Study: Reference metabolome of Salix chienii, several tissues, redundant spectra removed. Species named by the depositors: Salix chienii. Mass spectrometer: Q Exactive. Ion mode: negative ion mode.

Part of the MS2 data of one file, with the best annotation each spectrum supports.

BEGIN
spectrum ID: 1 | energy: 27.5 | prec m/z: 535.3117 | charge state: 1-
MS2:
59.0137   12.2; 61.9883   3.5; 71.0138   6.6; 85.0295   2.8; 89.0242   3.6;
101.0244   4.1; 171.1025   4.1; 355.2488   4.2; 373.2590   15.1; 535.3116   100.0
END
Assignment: The ion is C26H47O11-. (p = 0.99).
Peak formulas, by exact mass: 59.0137 C2H3O2-; 71.0138 C3H3O2-; 85.0295 C4H5O2-; 89.0242 C3H5O3-; 101.0244 C4H5O3-; 171.1025 C9H15O3-; 355.2488 C20H35O5-; 373.2590 C20H37O6-; 535.3116 C26H47O11- precursor

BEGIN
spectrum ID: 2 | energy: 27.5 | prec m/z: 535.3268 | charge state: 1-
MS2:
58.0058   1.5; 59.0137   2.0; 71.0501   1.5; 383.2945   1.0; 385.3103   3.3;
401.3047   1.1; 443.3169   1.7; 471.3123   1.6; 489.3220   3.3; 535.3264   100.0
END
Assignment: The ion is C30H47O8-. (p = 0.98).
Peak formulas, by exact mass: 59.0137 C2H3O2-; 71.0501 C4H7O-; 385.3103 C26H41O2-; 443.3169 C28H43O4- loss of C2H4O4; 471.3123 C29H43O5- loss of CH2O2 + H2O; 489.3220 C29H45O6- loss of CH2O2; 535.3264 C30H47O8- precursor

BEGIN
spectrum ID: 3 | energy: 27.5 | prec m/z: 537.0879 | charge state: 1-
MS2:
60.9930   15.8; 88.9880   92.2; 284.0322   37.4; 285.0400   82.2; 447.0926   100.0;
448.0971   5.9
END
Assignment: Ion formula probably C23H21O15-. (p = 0.83).
Peak formulas, by exact mass: 60.9930 CHO3-; 88.9880 C2HO4-; 284.0322 C15H8O6-•; 285.0400 C15H9O6-; 447.0926 C21H19O11- loss of C2H2O4

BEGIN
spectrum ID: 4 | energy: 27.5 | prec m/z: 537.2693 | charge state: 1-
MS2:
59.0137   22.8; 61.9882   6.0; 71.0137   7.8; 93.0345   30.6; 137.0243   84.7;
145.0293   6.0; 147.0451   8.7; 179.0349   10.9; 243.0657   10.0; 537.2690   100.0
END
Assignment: Ion C28H41O10-, likely [M-H]- of C28H42O10; structure open. Class: Prenol lipids. (p = 0.97).
Peak formulas, by exact mass: 59.0137 C2H3O2-; 71.0137 C3H3O2-; 93.0345 C6H5O-; 137.0243 C7H5O3-; 145.0293 C9H5O2-; 147.0451 C9H7O2-; 179.0349 C9H7O4-; 243.0657 C14H11O4-; 537.2690 C28H41O10- precursor

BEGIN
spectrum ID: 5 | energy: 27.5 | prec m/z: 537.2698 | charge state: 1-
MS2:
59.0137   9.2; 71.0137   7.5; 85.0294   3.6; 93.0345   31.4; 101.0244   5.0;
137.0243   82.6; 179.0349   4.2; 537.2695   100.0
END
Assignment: Ion C28H41O10-, likely [M-H]- of C28H42O10; structure open. Class: Prenol lipids. (p = 0.98).
Peak formulas, by exact mass: 59.0137 C2H3O2-; 71.0137 C3H3O2-; 85.0294 C4H5O2-; 93.0345 C6H5O-; 101.0244 C4H5O3-; 137.0243 C7H5O3-; 179.0349 C9H7O4-; 537.2695 C28H41O10- precursor

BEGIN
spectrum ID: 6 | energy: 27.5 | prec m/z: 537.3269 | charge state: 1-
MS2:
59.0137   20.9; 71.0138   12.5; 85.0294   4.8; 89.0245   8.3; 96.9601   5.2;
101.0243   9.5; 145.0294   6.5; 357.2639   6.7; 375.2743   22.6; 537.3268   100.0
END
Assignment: The ion is C26H49O11-. (p = 1.00).
Peak formulas, by exact mass: 59.0137 C2H3O2-; 71.0138 C3H3O2-; 85.0294 C4H5O2-; 89.0245 C3H5O3-; 101.0243 C4H5O3-; 145.0294 C9H5O2-; 357.2639 C20H37O5-; 375.2743 C20H39O6-; 537.3268 C26H49O11- precursor

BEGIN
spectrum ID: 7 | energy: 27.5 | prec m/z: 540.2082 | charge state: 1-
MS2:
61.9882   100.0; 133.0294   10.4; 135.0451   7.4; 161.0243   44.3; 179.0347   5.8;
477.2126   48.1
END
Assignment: Formula only (level 4): ion C25H34NO12-; adduct uncertain.
Peak formulas, by exact mass: 133.0294 C8H5O2-; 135.0451 C8H7O2-; 161.0243 C9H5O3-; 179.0347 C9H7O4-

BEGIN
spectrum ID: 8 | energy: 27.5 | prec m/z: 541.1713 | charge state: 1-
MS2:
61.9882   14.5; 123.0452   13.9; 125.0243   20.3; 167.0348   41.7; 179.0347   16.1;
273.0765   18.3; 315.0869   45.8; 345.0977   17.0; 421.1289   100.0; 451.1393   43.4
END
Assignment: Ion formula probably C28H29O11-. (p = 0.64).
Peak formulas, by exact mass: 123.0452 C7H7O2-; 125.0243 C6H5O3-; 167.0348 C8H7O4-; 179.0347 C9H7O4-; 273.0765 C15H13O5-; 315.0869 C17H15O6-; 345.0977 C18H17O7-; 421.1289 C24H21O7-; 451.1393 C25H23O8- loss of C3H6O3

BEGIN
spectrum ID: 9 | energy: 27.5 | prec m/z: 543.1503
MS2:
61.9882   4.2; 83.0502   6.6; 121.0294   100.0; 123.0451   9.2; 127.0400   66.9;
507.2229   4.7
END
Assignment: Not annotated.

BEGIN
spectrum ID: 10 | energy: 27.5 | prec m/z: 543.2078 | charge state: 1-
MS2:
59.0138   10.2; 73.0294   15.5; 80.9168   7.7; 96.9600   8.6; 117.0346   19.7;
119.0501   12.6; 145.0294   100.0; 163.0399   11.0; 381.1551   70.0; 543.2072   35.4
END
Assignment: Ion C25H35O13-, likely [M-H]- of C25H36O13; structure open. (p = 0.98).
Peak formulas, by exact mass: 59.0138 C2H3O2-; 73.0294 C3H5O2-; 117.0346 C8H5O-; 119.0501 C8H7O-; 145.0294 C9H5O2-; 163.0399 C9H7O3-; 381.1551 C19H25O8-; 543.2072 C25H35O13- precursor

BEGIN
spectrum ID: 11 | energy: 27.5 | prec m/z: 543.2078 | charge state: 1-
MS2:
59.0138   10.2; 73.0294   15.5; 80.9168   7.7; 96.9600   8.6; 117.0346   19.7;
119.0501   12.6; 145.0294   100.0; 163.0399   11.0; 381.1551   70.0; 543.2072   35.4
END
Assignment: Ion C25H35O13-, likely [M-H]- of C25H36O13; structure open. (p = 0.98).
Peak formulas, by exact mass: 59.0138 C2H3O2-; 73.0294 C3H5O2-; 117.0346 C8H5O-; 119.0501 C8H7O-; 145.0294 C9H5O2-; 163.0399 C9H7O3-; 381.1551 C19H25O8-; 543.2072 C25H35O13- precursor

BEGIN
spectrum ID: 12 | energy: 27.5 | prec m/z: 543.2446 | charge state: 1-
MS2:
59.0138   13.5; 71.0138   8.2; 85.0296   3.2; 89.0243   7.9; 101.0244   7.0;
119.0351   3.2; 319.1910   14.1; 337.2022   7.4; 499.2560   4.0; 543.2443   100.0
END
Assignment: The ion is C26H39O12-. (p = 1.00).
Peak formulas, by exact mass: 59.0138 C2H3O2-; 71.0138 C3H3O2-; 85.0296 C4H5O2-; 89.0243 C3H5O3-; 101.0244 C4H5O3-; 119.0351 C4H7O4-; 319.1910 C19H27O4-; 337.2022 C19H29O5-; 499.2560 C25H39O10- loss of CO2; 543.2443 C26H39O12- precursor
